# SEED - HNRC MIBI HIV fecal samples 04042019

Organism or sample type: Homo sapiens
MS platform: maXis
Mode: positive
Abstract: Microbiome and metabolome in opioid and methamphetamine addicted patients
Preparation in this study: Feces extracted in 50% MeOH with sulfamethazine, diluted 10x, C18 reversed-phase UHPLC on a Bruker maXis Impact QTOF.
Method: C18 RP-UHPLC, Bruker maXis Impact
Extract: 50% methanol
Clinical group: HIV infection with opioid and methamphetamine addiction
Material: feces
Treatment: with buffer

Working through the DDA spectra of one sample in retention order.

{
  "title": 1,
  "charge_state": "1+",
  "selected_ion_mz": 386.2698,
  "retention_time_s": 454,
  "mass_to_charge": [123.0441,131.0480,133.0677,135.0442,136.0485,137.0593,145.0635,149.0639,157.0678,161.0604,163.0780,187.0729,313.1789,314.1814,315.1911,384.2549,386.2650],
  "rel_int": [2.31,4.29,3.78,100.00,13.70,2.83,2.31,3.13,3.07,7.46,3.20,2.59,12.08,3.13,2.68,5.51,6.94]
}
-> Composition C24H36NO3+; not identified further. Likely class: Benzodioxoles.
Peaks:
  135.0442 C8H7O2+
  161.0604 C10H9O2+
  386.2650 C24H36NO3+ precursor

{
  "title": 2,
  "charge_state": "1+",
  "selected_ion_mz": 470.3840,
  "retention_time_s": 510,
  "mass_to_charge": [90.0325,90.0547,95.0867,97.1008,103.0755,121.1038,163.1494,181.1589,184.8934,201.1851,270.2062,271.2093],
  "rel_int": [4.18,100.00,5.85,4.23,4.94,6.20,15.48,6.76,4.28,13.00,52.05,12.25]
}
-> Likely formula C27H51NO5 ([M+H]+, ion C27H52NO5+). Likely class: Carboxylic acids and derivatives.
Peaks:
  90.0547 C3H8NO2+
  97.1008 C7H13+
  103.0755 C5H11O2+
  181.1589 C12H21O+
  201.1851 C12H25O2+
  270.2062 C15H28NO3+

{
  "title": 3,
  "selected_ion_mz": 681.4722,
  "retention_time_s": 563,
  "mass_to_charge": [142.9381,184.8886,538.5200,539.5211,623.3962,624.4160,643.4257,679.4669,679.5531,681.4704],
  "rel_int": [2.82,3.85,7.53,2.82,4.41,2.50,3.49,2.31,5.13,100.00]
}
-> No confident match or formula.

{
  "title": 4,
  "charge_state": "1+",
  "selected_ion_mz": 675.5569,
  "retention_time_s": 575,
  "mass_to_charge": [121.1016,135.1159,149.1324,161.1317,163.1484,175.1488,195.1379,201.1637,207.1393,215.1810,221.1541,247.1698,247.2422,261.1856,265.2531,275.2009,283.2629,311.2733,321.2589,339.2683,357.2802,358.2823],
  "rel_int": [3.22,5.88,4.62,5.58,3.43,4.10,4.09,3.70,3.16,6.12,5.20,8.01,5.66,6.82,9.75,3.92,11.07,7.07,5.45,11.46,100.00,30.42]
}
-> Composition C42H75O6+; not identified further. Likely class: Steroids and steroid derivatives.
Peaks:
  149.1324 C11H17+
  161.1317 C12H17+
  175.1488 C13H19+
  195.1379 C12H19O2+
  221.1541 C14H21O2+
  247.1698 C16H23O2+
  247.2422 C18H31+
  261.1856 C17H25O2+
  265.2531 C18H33O+
  283.2629 C18H35O2+
  311.2733 C23H35+
  321.2589 C24H33+
  339.2683 C24H35O+
  357.2802 C24H37O2+

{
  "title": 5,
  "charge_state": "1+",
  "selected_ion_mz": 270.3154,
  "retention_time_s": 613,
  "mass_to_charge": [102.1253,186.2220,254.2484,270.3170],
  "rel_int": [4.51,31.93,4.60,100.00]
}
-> Composition C18H40N+; not identified further. Likely class: Organonitrogen compounds.
Peaks:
  186.2220 C12H28N+
  270.3170 C18H40N+ precursor

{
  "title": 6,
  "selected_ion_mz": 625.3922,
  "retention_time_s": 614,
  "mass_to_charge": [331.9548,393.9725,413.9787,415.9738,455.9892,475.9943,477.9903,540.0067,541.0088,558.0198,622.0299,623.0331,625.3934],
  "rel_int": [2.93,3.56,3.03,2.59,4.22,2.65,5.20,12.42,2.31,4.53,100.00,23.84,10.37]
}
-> No annotation.

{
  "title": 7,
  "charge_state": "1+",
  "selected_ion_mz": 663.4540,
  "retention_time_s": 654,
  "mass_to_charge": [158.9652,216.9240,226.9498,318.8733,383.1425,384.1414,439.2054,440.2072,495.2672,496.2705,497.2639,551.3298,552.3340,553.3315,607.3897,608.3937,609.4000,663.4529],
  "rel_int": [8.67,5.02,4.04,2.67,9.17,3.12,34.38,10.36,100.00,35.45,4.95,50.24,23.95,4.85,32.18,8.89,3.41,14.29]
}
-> Tris(2,4-di-tert-butylphenyl)phosphate, C42H63O4P, [M+H]+, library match (level 2). SMILES CC(C)(C)c1ccc(OP(=O)(Oc2ccc(C(C)(C)C)cc2C(C)(C)C)Oc2ccc(C(C)(C)C)cc2C(C)(C)C)c(C(C)(C)C)c1. Class: Organic acids and derivatives > Organic phosphoric acids and derivatives.
Peaks:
  439.2054 C26H32O4P+
  495.2672 C30H40O4P+
  551.3298 C34H48O4P+
  607.3897 C38H56O4P+
  663.4529 C42H64O4P+ precursor

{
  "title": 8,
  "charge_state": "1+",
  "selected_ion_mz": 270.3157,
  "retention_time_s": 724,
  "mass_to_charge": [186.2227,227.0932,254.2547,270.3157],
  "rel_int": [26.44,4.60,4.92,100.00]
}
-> Composition C18H40N+; not identified further. Likely class: Organonitrogen compounds.
Peaks:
  186.2227 C12H28N+
  270.3157 C18H40N+ precursor

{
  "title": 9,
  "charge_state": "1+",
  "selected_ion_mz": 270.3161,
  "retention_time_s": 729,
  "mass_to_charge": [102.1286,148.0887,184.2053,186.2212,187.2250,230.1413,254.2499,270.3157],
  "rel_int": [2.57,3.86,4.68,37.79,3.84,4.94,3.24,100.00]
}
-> Composition C18H40N+; not identified further. Likely class: Organonitrogen compounds.
Peaks:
  102.1286 C6H16N+
  184.2053 C12H26N+
  186.2212 C12H28N+
  270.3157 C18H40N+ precursor
